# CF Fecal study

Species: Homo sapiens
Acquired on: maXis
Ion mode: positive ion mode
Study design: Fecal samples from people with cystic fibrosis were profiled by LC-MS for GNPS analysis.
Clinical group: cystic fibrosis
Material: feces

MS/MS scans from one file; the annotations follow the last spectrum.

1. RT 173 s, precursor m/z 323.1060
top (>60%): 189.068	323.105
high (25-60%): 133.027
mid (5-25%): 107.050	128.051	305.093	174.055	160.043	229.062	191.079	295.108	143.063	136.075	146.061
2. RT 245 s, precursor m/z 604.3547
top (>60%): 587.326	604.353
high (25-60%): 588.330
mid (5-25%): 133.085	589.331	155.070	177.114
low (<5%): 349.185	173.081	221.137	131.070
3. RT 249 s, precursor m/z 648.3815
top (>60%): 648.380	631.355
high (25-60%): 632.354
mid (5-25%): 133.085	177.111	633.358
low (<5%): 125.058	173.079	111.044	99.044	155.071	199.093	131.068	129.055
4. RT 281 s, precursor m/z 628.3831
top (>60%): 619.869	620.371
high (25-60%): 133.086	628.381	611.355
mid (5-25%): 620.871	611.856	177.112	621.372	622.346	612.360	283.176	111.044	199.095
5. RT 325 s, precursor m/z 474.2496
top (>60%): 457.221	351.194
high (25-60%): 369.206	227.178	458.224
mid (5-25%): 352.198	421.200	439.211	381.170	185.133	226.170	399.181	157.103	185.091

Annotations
1 (323.1060): Ion C15H19N2O4S+, likely [M+H]+ of C15H18N2O4S; structure open.
Annotated peaks: 323.105 = C15H19N2O4S+ (precursor); 229.062 = C12H9N2O3+ (C3H10OS lost); 189.068 = C7H13N2O2S+ (C8H6O2 lost); 174.055 = C10H8NO2+ (C5H11NO2S lost); 160.043 = C6H10NO2S+ (C9H9NO2 lost); 146.061 = C9H8NO+ (C6H11NO3S lost); 143.063 = C6H11N2S+ (C9H8O4 lost); 136.075 = C8H10NO+ (C7H9NO3S lost); 133.027 = C8H5O2+ (C7H14N2O2S lost); 107.050 = C7H7O+
2 (604.3547): Ion C26H54NO14+, likely [M+NH4]+ of C26H50O14; structure open.
Annotated peaks: 604.353 = C26H54NO14+ (precursor); 587.326 = C26H51O14+ (NH3 lost); 155.070 = C8H11O3+; 133.085 = C6H13O3+
3 (648.3815): Ion C28H58NO15+, likely [M+NH4]+ of C28H54O15; structure open.
Annotated peaks: 648.380 = C28H58NO15+ (precursor); 631.355 = C28H55O15+ (NH3 lost); 155.071 = C8H11O3+; 133.085 = C6H13O3+; 129.055 = C6H9O3+; 111.044 = C6H7O2+; 99.044 = C5H7O2+
Structure candidates for C28H54O15 [M+NH4]+, most likely first: OCCOCCOCCOCCOCCOCCOC1COC2C(OCCOCCOCCOCCOCCO)COC12 (in silico) 0.08; O=C(O)CCCCC(=O)OCCOCCOCCOCCOCCOCCOCCOCCOCCOCCOCCO 0.05; none of these 0.87
4 (628.3831): No confident match or formula.
5 (474.2496): Ion C26H36NO7+, likely [M+NH4]+ of C26H32O7; structure open.
Annotated peaks: 457.221 = C26H33O7+ (NH3 lost); 439.211 = C26H31O6+ (H2O + NH3 lost); 421.200 = C26H29O5+ (2 H2O + NH3 lost); 399.181 = C23H27O6+ (C3H9NO lost); 381.170 = C23H25O5+ (C3H11NO2 lost); 369.206 = C23H29O4+ (C3H7NO3 lost); 351.194 = C23H27O3+ (C3H9NO4 lost); 227.178 = C17H23+; 226.170 = C17H22+•; 185.133 = C14H17+
